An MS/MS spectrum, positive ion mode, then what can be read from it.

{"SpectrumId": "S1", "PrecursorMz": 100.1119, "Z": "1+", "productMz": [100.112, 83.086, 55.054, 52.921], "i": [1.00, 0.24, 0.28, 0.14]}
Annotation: Composition C6H14N+; not identified further. Observed at 351 s. Collision energy 50.

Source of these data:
Instrument: Thermo Orbitrap Exploris 240
Run type: pooled QC
Sample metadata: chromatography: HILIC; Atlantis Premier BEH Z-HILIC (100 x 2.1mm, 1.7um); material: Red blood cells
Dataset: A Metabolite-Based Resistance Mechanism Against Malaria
